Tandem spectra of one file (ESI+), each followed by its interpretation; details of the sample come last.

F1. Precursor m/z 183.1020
1. 183.1019 [30] = precursor
2. 159.9699 [4]
3. 155.9752 [10]
4. 155.0865 [10]
5. 151.0757 [21] = C9H11O2+
6. 141.9844 [7]
7. 141.9590 [7]
8. 141.0703 [4]
9. 137.0969 [4]
10. 133.0651 [9] = C9H9O+
11. 132.0576 [7]
12. 131.9746 [4]
13. 123.0807 [100] = C8H11O+
14. 118.9673 [14]
15. 113.9639 [17]
16. 109.0649 [17] = C7H9O+
17. 105.0701 [28] = C8H9+
18. 95.0857 [47] = C7H11+
19. 93.0701 [4] = C7H9+
20. 90.9478 [4]
21. 86.0967 [8]
22. 81.0703 [12] = C6H9+
23. 81.0340 [4]
24. 79.0547 [8] = C6H7+
25. 72.9376 [13]
26. 72.0812 [11]
27. 67.0548 [4]
28. 57.0341 [4]
Call: Ion formula C10H15O3+; adduct and structure open. Estimated probability 0.98. Retention 3.1 min.

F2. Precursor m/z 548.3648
1. 361.3242 [1]
2. 347.2060 [2]
3. 242.7967 [2]
4. 211.2247 [2]
5. 202.8726 [1]
6. 191.1285 [3]
7. 184.0736 [2]
8. 177.1123 [13] = C8H17O4+
9. 175.0964 [2]
10. 147.1020 [7] = C7H15O3+
11. 140.0683 [9]
12. 133.0862 [59] = C6H13O3+
13. 129.1021 [3]
14. 104.1073 [2]
15. 103.0756 [3]
16. 89.0599 [100] = C4H9O2+
17. 87.0443 [12] = C4H7O2+
18. 86.0967 [4]
19. 84.0808 [3]
20. 72.0812 [2]
21. 70.0656 [7]
22. 59.0498 [9] = C3H7O+
Call: Likely formula C24H50O12 ([M+NH4]+, ion C24H54NO12+). Estimated probability 0.91. Retention 3.2 min.
Possible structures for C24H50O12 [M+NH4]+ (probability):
CCOCCOCCOCCOCCOCCOCCOCCOCCOCCOCCOCCO (in silico) 0.13
other 0.87

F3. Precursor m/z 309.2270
1. 291.1581 [5]
2. 117.0915 [15] = C6H13O2+
3. 99.0808 [5] = C6H11O+
4. 95.0493 [4]
5. 93.0704 [5] = C7H9+
6. 81.0553 [3]
7. 78.0182 [3]
8. 67.0549 [4]
9. 59.0497 [100] = C3H7O+
10. 57.0341 [7] = C3H5O+
Call: Likely formula C15H32O6 ([M+H]+, ion C15H33O6+). Estimated probability 0.98. Retention 3.5 min.
Possible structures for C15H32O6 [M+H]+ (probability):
PPG (5), CC(O)COC(C)COC(C)COC(C)COC(C)CO 0.28
CC(O)COCC(C)OC(C)COCC(C)OC(C)CO 0.08
CC(O)COC(C)COCC(C)OCC(C)OCC(C)O 0.04
OCCCOCCCOCCCOCCCOCCCO 0.03
other 0.57

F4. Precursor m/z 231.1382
1. 231.1384 [100] = precursor
2. 213.1278 [13] = C15H17O+
3. 213.0923 [14]
4. 203.1073 [9] = C13H15O2+
5. 192.9112 [12]
6. 189.0907 [12] = C12H13O2+
7. 187.1115 [17] = C13H15O+
8. 185.0967 [28] = C13H13O+
9. 174.9010 [9]
10. 171.1170 [12] = C13H15+
11. 171.0803 [14] = C12H11O+
12. 159.0809 [14] = C11H11O+
13. 157.1014 [32] = C12H13+
14. 157.0651 [13] = C11H9O+
15. 147.0810 [9] = C10H11O+
16. 145.1018 [11] = C11H13+
17. 143.0856 [37] = C11H11+
18. 141.1387 [15]
19. 131.0864 [20] = C10H11+
20. 129.0703 [14] = C10H9+
21. 119.0863 [8] = C9H11+
22. 105.0701 [11] = C8H9+
23. 93.0700 [11] = C7H9+
24. 84.9601 [12]
25. 81.0702 [10] = C6H9+
26. 81.0337 [14] = C5H5O+
27. 79.0548 [13] = C6H7+
28. 57.0340 [8] = C3H5O+
Call: Ion formula C15H19O2+; adduct and structure open. Estimated probability 1.00. Retention 3.6 min.

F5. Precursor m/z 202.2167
1. 202.2167 [62] = precursor
2. 185.0964 [5]
3. 184.2066 [4]
4. 175.1122 [4]
5. 167.0862 [1]
6. 161.0966 [4]
7. 159.0808 [2]
8. 157.1019 [8]
9. 146.1542 [4] = C8H20NO+
10. 143.1626 [5]
11. 143.0857 [19]
12. 142.1593 [100] = C9H20N+
13. 142.0779 [2]
14. 133.0648 [2]
15. 131.0857 [4]
16. 129.0699 [7]
17. 128.0627 [1]
18. 119.0857 [1]
19. 117.0696 [1]
20. 109.0650 [1]
21. 105.0699 [2]
22. 100.1121 [6] = C6H14N+
23. 91.0544 [2]
24. 86.0968 [2]
25. 81.0703 [2]
26. 69.0703 [1]
27. 57.0705 [1]
28. 55.0184 [1]
Call: Likely formula C12H27NO ([M+H]+, ion C12H28NO+). Estimated probability 0.96. Retention 3.6 min.
Possible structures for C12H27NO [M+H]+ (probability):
4-(dibutylamino)butan-2-ol, CCCCN(CCCC)CCC(C)O (in silico) 0.12
other 0.88

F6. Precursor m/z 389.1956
1. 389.1953 [100] = precursor
2. 371.1855 [5] = C22H27O5+
3. 199.1106 [3]
4. 167.0853 [4] = C13H11+
5. 163.1111 [3] = C11H15O+
6. 163.0752 [5] = C10H11O2+
7. 161.0966 [4] = C11H13O+
8. 151.0759 [4] = C9H11O2+
9. 147.0817 [7]
10. 145.1013 [3] = C11H13+
11. 143.0862 [9] = C11H11+
12. 137.0602 [3] = C8H9O2+
13. 135.0807 [4] = C9H11O+
14. 133.0650 [5] = C9H9O+
15. 131.0856 [4] = C10H11+
16. 129.0699 [6] = C10H9+
17. 123.0805 [3] = C8H11O+
18. 109.0652 [13] = C7H9O+
19. 107.0493 [12] = C7H7O+
20. 105.0699 [9] = C8H9+
21. 95.0493 [4] = C6H7O+
22. 93.0701 [9] = C7H9+
23. 91.0543 [5] = C7H7+
24. 85.0655 [3] = C5H9O+
25. 81.0704 [9] = C6H9+
26. 79.0546 [5] = C6H7+
27. 67.0547 [3] = C5H7+
28. 57.0342 [10] = C3H5O+
Call: Ion formula C22H29O6+; adduct and structure open. Estimated probability 1.00. Retention 3.9 min.

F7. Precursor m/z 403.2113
1. 403.2126 [100] = precursor
2. 385.2047 [19]
3. 197.0970 [15] = C14H13O+
4. 163.0757 [20] = C10H11O2+
5. 161.0963 [19] = C11H13O+
6. 151.0750 [16] = C9H11O2+
7. 145.0654 [18] = C10H9O+
8. 137.0597 [25] = C8H9O2+
9. 135.0807 [20] = C9H11O+
10. 135.0440 [20] = C8H7O2+
11. 133.0652 [20] = C9H9O+
12. 131.0853 [18] = C10H11+
13. 129.0701 [20] = C10H9+
14. 129.0552 [17] = C6H9O3+
15. 119.0857 [16] = C9H11+
16. 117.0697 [20] = C9H9+
17. 115.0390 [51] = C5H7O3+
18. 109.0649 [15] = C7H9O+
19. 107.0862 [19] = C8H11+
20. 107.0493 [66] = C7H7O+
21. 95.0855 [15] = C7H11+
22. 95.0490 [16] = C6H7O+
23. 93.0702 [20] = C7H9+
24. 91.0543 [21] = C7H7+
25. 85.0650 [15] = C5H9O+
26. 79.0542 [15] = C6H7+
27. 57.0341 [20] = C3H5O+
28. 55.0184 [20] = C3H3O+
Call: Ion formula C23H31O6+; adduct and structure open. Estimated probability 1.00. Retention 4.1 min.

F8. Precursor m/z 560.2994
1. 542.2876 [2]
2. 524.2773 [1]
3. 185.0770 [6]
4. 184.0736 [100] = C5H15NO4P+
5. 125.0000 [7] = C2H6O4P+
6. 105.1102 [6]
7. 104.1071 [59] = C5H14NO+
8. 87.0999 [1]
9. 86.0966 [22] = C5H12N+
10. 60.0813 [5] = C3H10N+
Call: Level 4: C27H46NO9P | [M+H]+. Retention 4.1 min.

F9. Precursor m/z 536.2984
1. 518.6738 [2]
2. 518.2877 [7] = C25H45NO8P+
3. 500.2786 [3]
4. 477.1687 [8]
5. 449.2432 [2]
6. 442.4137 [2]
7. 185.0774 [2]
8. 184.0736 [100] = C5H15NO4P+
9. 181.0667 [2]
10. 125.0000 [8] = C2H6O4P+
11. 109.0277 [2]
12. 105.1106 [2]
13. 104.1071 [87] = C5H14NO+
14. 93.0700 [2]
15. 86.0966 [26] = C5H12N+
16. 60.0812 [4]
17. 51.0340 [1]
Call: Ion C25H47NO9P+; neutral C25H46NO9P, RDBE 4; structure open. Retention 4.4 min.

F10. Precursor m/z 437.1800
1. 437.1775 [100] = precursor
2. 419.2063 [6]
3. 378.1633 [6]
4. 377.1574 [93] = C18H26NaO7+
5. 371.2424 [5]
6. 317.1364 [24] = C16H22NaO5+
7. 261.1306 [5] = C10H22NaO6+
8. 197.0941 [7] = C12H14NaO+
9. 184.0739 [9]
10. 175.1123 [6] = C12H15O+
11. 173.1435 [4]
12. 157.1019 [11] = C12H13+
13. 147.1171 [4] = C11H15+
14. 133.1015 [19] = C10H13+
15. 131.0858 [20] = C10H11+
16. 117.0697 [42] = C9H9+
17. 107.0496 [5] = C7H7O+
18. 105.0703 [7] = C8H9+
19. 95.0491 [9] = C6H7O+
20. 91.0542 [10] = C7H7+
21. 81.0339 [4] = C5H5O+
22. 67.0547 [5] = C5H7+
Call: Likely formula C20H30O9 ([M+Na]+, ion C20H30NaO9+). Estimated probability 0.95. Retention 4.4 min.

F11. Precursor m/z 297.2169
1. 297.2157 [4] = precursor
2. 280.2101 [4]
3. 279.2066 [33] = C16H27N2O2+
4. 213.1596 [1]
5. 196.1529 [6]
6. 195.1494 [100] = C11H19N2O+
7. 178.1228 [8] = C11H16NO+
8. 57.0704 [2]
Call: Ion formula C16H29N2O3+; adduct and structure open. Estimated probability 0.97. Retention 4.5 min.

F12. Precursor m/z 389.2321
1. 389.2338 [32] = precursor
2. 201.1270 [34] = C14H17O+
3. 193.1221 [36] = C12H17O2+
4. 185.0961 [36] = C13H13O+
5. 175.1123 [43] = C12H15O+
6. 161.0966 [70] = C11H13O+
7. 157.1015 [32] = C12H13+
8. 151.0752 [36] = C9H11O2+
9. 149.0962 [43] = C10H13O+
10. 147.1171 [100]
11. 147.0807 [33] = C10H11O+
12. 145.1015 [35] = C11H13+
13. 145.0648 [33]
14. 137.0596 [40] = C8H9O2+
15. 135.0803 [43] = C9H11O+
16. 131.0855 [39] = C10H11+
17. 129.0697 [42] = C10H9+
18. 117.0700 [56] = C9H9+
19. 111.0443 [31] = C6H7O2+
20. 107.0855 [40] = C8H11+
21. 107.0492 [46] = C7H7O+
22. 105.0701 [55] = C8H9+
23. 95.0858 [63] = C7H11+
24. 93.0703 [62] = C7H9+
25. 91.0543 [55] = C7H7+
26. 81.0699 [34] = C6H9+
27. 79.0545 [40] = C6H7+
28. 67.0546 [43] = C5H7+
Call: Level 3: related to the [M+H]+ ion of Canrenoic acid, CC12CCC(=O)C=C1C=CC1C2CCC2(C)C1CCC2(O)CCC(=O)O, with +CH2O (+30.0106 Da). That gives C23H32O5 ([M+H]+). The formula is firmer than the structure. Retention 4.5 min.

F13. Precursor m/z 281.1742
1. 281.1773 [32] = precursor
2. 221.1336 [13]
3. 211.1114 [11] = C15H15O+
4. 207.1389 [11] = C13H19O2+
5. 171.1173 [68] = C13H15+
6. 161.1333 [27] = C12H17+
7. 147.1172 [62] = C11H15+
8. 145.1020 [15] = C11H13+
9. 143.0865 [12] = C11H11+
10. 133.1020 [14] = C10H13+
11. 129.0706 [36] = C10H9+
12. 123.0812 [12] = C8H11O+
13. 119.0859 [48] = C9H11+
14. 117.0705 [13] = C9H9+
15. 109.1017 [13] = C8H13+
16. 107.0859 [35] = C8H11+
17. 105.0700 [57] = C8H9+
18. 95.0857 [67] = C7H11+
19. 95.0495 [23] = C6H7O+
20. 93.0701 [97] = C7H9+
21. 91.0544 [62] = C7H7+
22. 83.0859 [14] = C6H11+
23. 83.0497 [15] = C5H7O+
24. 81.0702 [61] = C6H9+
25. 79.0544 [100] = C6H7+
26. 69.0704 [25] = C5H9+
27. 67.0548 [65] = C5H7+
28. 57.0342 [13] = C3H5O+
Call: Ion formula C16H25O4+; adduct and structure open. Estimated probability 1.00. Retention 4.5 min.

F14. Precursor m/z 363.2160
1. 363.2168 [76] = precursor
2. 345.2068 [5] = C21H29O4+
3. 331.1929 [4]
4. 271.1696 [5] = C18H23O2+
5. 233.1547 [6] = C15H21O2+
6. 219.1387 [4]
7. 205.1228 [5] = C13H17O2+
8. 175.1125 [4]
9. 163.0766 [5]
10. 159.0812 [15] = C11H11O+
11. 139.0755 [4]
12. 135.0813 [4]
13. 125.0971 [4]
14. 121.0654 [4]
15. 121.0288 [4]
16. 111.0445 [4]
17. 109.0649 [4] = C7H9O+
18. 107.0856 [100] = C8H11+
19. 107.0494 [7] = C7H7O+
20. 105.0701 [4] = C8H9+
21. 101.0601 [6] = C5H9O2+
22. 95.0857 [7] = C7H11+
23. 95.0498 [4] = C6H7O+
24. 93.0704 [4] = C7H9+
25. 91.0544 [4] = C7H7+
26. 83.0497 [4]
27. 81.0704 [7] = C6H9+
28. 79.0545 [53] = C6H7+
Call: Tentative composition C21H31O5+. Estimated probability 0.69. Retention 4.5 min.

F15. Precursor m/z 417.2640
1. 325.2166 [94] = C22H29O2+
2. 197.1323 [24] = C15H17+
3. 183.1164 [31] = C14H15+
4. 173.0955 [25] = C12H13O+
5. 171.1169 [30] = C13H15+
6. 169.1022 [33] = C13H13+
7. 159.1173 [28] = C12H15+
8. 157.1016 [29] = C12H13+
9. 155.0860 [34] = C12H11+
10. 147.1175 [26] = C11H15+
11. 145.1009 [30] = C11H13+
12. 143.0855 [39] = C11H11+
13. 133.1016 [100] = C10H13+
14. 131.0863 [41] = C10H11+
15. 129.0700 [47] = C10H9+
16. 129.0545 [29] = C6H9O3+
17. 119.0858 [27] = C9H11+
18. 117.0700 [48] = C9H9+
19. 109.0650 [50] = C7H9O+
20. 107.0862 [32] = C8H11+
21. 105.0700 [46] = C8H9+
22. 97.0654 [36] = C6H9O+
23. 93.0704 [44] = C7H9+
24. 91.0545 [93] = C7H7+
25. 81.0702 [88] = C6H9+
26. 79.0547 [38] = C6H7+
27. 67.0548 [38] = C5H7+
28. 57.0343 [32] = C3H5O+
Call: Ion formula C25H37O5+; adduct and structure open. Estimated probability 1.00. Retention 4.6 min.

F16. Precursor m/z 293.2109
1. 293.2107 [74] = precursor
2. 275.2027 [14]
3. 177.1278 [17] = C12H17O+
4. 165.1285 [6] = C11H17O+
5. 163.1120 [5] = C11H15O+
6. 152.1147 [5]
7. 151.1120 [100] = C10H15O+
8. 145.1013 [5] = C11H13+
9. 137.0965 [5] = C9H13O+
10. 131.0858 [11] = C10H11+
11. 121.1016 [6] = C9H13+
12. 119.0860 [6] = C9H11+
13. 117.0702 [5] = C9H9+
14. 109.1014 [12] = C8H13+
15. 107.0858 [12] = C8H11+
16. 107.0498 [5] = C7H7O+
17. 105.0701 [14] = C8H9+
18. 99.0804 [15] = C6H11O+
19. 95.0857 [13] = C7H11+
20. 95.0492 [27] = C6H7O+
21. 93.0702 [12] = C7H9+
22. 91.0541 [6] = C7H7+
23. 81.0703 [11] = C6H9+
24. 81.0339 [6] = C5H5O+
25. 79.0546 [5] = C6H7+
26. 71.0859 [16] = C5H11+
27. 67.0546 [14] = C5H7+
28. 57.0702 [5] = C4H9+
Call: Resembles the [M+H]+ spectrum of FA 18:3;O (m/z 295.2268); the precursor differs by -H2. Ion C18H29O3+, neutral C18H28O3. Treat the relationship as a lead only. Retention 4.7 min.

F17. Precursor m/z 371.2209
1. 371.2256 [100] = precursor
2. 316.1683 [58] = C19H24O4+•
3. 280.8134 [40]
4. 199.1125 [26] = C14H15O+
5. 175.1116 [27] = C12H15O+
6. 171.1176 [26] = C13H15+
7. 169.1013 [36] = C13H13+
8. 161.0954 [26] = C11H13O+
9. 159.0811 [40] = C11H11O+
10. 157.1028 [28]
11. 147.0813 [31] = C10H11O+
12. 145.1017 [24] = C11H13+
13. 145.0650 [30] = C10H9O+
14. 143.0858 [43] = C11H11+
15. 133.1018 [24] = C10H13+
16. 131.0861 [33] = C10H11+
17. 117.0700 [41] = C9H9+
18. 109.0650 [85] = C7H9O+
19. 107.0855 [40] = C8H11+
20. 107.0493 [37] = C7H7O+
21. 105.0700 [44] = C8H9+
22. 95.0492 [26] = C6H7O+
23. 93.0702 [91] = C7H9+
24. 91.0543 [42] = C7H7+
25. 81.0702 [70] = C6H9+
26. 79.0547 [88] = C6H7+
27. 67.0545 [32] = C5H7+
28. 57.0340 [35] = C3H5O+
Call: Likely formula C23H30O4 ([M+H]+, ion C23H31O4+). Estimated probability 0.80. Retention 4.9 min.

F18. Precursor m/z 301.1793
1. 301.1794 [100] = precursor
2. 283.2028 [27]
3. 283.1701 [29] = C19H23O2+
4. 240.2334 [73]
5. 223.1484 [35] = C17H19+
6. 187.1124 [20] = C13H15O+
7. 185.1332 [33] = C14H17+
8. 171.1170 [34] = C13H15+
9. 169.1015 [37] = C13H13+
10. 161.0963 [20] = C11H13O+
11. 159.0807 [35] = C11H11O+
12. 157.1013 [36] = C12H13+
13. 147.0805 [18] = C10H11O+
14. 145.1016 [39] = C11H13+
15. 143.0858 [36] = C11H11+
16. 135.0806 [31] = C9H11O+
17. 131.0856 [57] = C10H11+
18. 129.0700 [45] = C10H9+
19. 119.0858 [54] = C9H11+
20. 117.0701 [74] = C9H9+
21. 109.0650 [33] = C7H9O+
22. 107.0858 [38] = C8H11+
23. 105.0699 [50] = C8H9+
24. 93.0700 [65] = C7H9+
25. 91.0544 [45] = C7H7+
26. 81.0701 [45] = C6H9+
27. 79.0545 [42] = C6H7+
28. 69.0703 [32] = C5H9+
Call: Ion formula C19H25O3+; adduct and structure open. Estimated probability 0.99. Retention 5.0 min.

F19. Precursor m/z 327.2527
1. 295.2271 [41] = C18H31O3+
2. 277.2165 [100] = C18H29O2+
3. 259.2045 [22]
4. 249.2219 [19]
5. 173.1173 [23]
6. 149.1331 [21] = C11H17+
7. 147.1169 [20] = C11H15+
8. 139.1117 [43] = C9H15O+
9. 137.0962 [43] = C9H13O+
10. 135.1169 [49] = C10H15+
11. 133.1014 [32] = C10H13+
12. 125.0964 [46] = C8H13O+
13. 123.0808 [39]
14. 121.1016 [51] = C9H13+
15. 119.0860 [41] = C9H11+
16. 109.1014 [76] = C8H13+
17. 107.0857 [45] = C8H11+
18. 105.0703 [22] = C8H9+
19. 97.1014 [41] = C7H13+
20. 95.0857 [76] = C7H11+
21. 93.0701 [60] = C7H9+
22. 83.0859 [29] = C6H11+
23. 81.0702 [66] = C6H9+
24. 79.0545 [32] = C6H7+
25. 69.0703 [56] = C5H9+
26. 67.0546 [66] = C5H7+
27. 55.0549 [30] = C4H7+
28. 55.0184 [19]
Call: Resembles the [M+H-H2O]+ spectrum of FA 18:1;O methyl ester (m/z 295.2632); the precursor differs by +O2. That gives C19H35O4+. Probably two more oxygens; the site is not known. Treat the relationship as a lead only. Retention 5.1 min.

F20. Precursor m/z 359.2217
1. 359.2206 [100] = precursor
2. 341.2114 [12] = C22H29O3+
3. 213.1265 [8]
4. 171.1169 [10] = C13H15+
5. 169.1018 [28] = C13H13+
6. 159.1172 [8] = C12H15+
7. 157.1013 [12] = C12H13+
8. 145.1015 [21] = C11H13+
9. 143.0857 [11] = C11H11+
10. 133.1011 [24] = C10H13+
11. 131.0859 [31] = C10H11+
12. 129.0700 [29] = C10H9+
13. 119.0858 [28] = C9H11+
14. 117.0702 [23] = C9H9+
15. 113.0598 [12] = C6H9O2+
16. 111.0808 [8] = C7H11O+
17. 109.0649 [10] = C7H9O+
18. 107.0861 [12] = C8H11+
19. 105.0699 [25] = C8H9+
20. 95.0857 [21] = C7H11+
21. 95.0496 [9] = C6H7O+
22. 93.0701 [39] = C7H9+
23. 91.0544 [39] = C7H7+
24. 85.0649 [19] = C5H9O+
25. 81.0703 [27] = C6H9+
26. 79.0546 [30] = C6H7+
27. 67.0547 [23] = C5H7+
28. 57.0339 [36] = C3H5O+
Call: Likely formula C22H30O4 ([M+H]+, ion C22H31O4+). Estimated probability 0.87. Retention 5.6 min.
Possible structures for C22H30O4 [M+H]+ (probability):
Canrenoic acid, CC12CCC(=O)C=C1C=CC1C2CCC2(C)C1CCC2(O)CCC(=O)O 0.18
other 0.82

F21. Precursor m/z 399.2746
1. 367.2492 [10] = C21H35O5+
2. 293.2119 [9] = C18H29O3+
3. 269.1397 [9] = C14H21O5+
4. 243.1593 [7] = C13H23O4+
5. 227.1655 [7] = C13H23O3+
6. 195.1017 [9] = C11H15O3+
7. 169.1023 [7] = C13H13+
8. 145.1011 [7] = C11H13+
9. 137.0964 [20] = C9H13O+
10. 133.1014 [21] = C10H13+
11. 131.0861 [7] = C10H11+
12. 121.1013 [11] = C9H13+
13. 119.0853 [8] = C9H11+
14. 117.0699 [10] = C9H9+
15. 115.1122 [42] = C7H15O+
16. 109.1016 [22] = C8H13+
17. 105.0701 [23] = C8H9+
18. 97.1014 [10] = C7H13+
19. 95.0857 [22] = C7H11+
20. 95.0493 [7] = C6H7O+
21. 93.0702 [29] = C7H9+
22. 91.0544 [20] = C7H7+
23. 83.0858 [100] = C6H11+
24. 81.0702 [21] = C6H9+
25. 79.0545 [8] = C6H7+
26. 71.0496 [27] = C4H7O+
27. 67.0547 [25] = C5H7+
28. 55.0549 [44] = C4H7+
Call: Tentative composition C22H39O6+. Estimated probability 0.82. Retention 5.7 min.

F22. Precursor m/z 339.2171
1. 321.2095 [25]
2. 289.1799 [100] = C18H25O3+
3. 271.1683 [43]
4. 233.1547 [32] = C15H21O2+
5. 215.1438 [20]
6. 159.0809 [79] = C11H11O+
7. 135.0807 [25] = C9H11O+
8. 133.0651 [29] = C9H9O+
9. 125.0964 [40] = C8H13O+
10. 125.0597 [27] = C7H9O2+
11. 123.0807 [25] = C8H11O+
12. 121.1013 [21] = C9H13+
13. 119.0859 [29] = C9H11+
14. 109.1014 [19] = C8H13+
15. 109.0651 [19] = C7H9O+
16. 107.0856 [35] = C8H11+
17. 107.0494 [26] = C7H7O+
18. 97.1017 [26] = C7H13+
19. 97.0650 [25] = C6H9O+
20. 95.0856 [20] = C7H11+
21. 93.0701 [27] = C7H9+
22. 91.0544 [24] = C7H7+
23. 83.0856 [26] = C6H11+
24. 81.0702 [40] = C6H9+
25. 79.0547 [26] = C6H7+
26. 67.0546 [33] = C5H7+
27. 57.0341 [41] = C3H5O+
28. 55.0549 [19] = C4H7+
Call: Ion formula C19H31O5+; adduct and structure open. Estimated probability 1.00. Retention 5.7 min.

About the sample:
Species: Mus musculus
Mass spectrometer: Q Exactive
Preparation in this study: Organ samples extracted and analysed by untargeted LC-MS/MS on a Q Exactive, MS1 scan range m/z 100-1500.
Sex: female
Material: heart
Data set: ABX 3D Mouse Plates 22-28
Keywords: 3DMouse
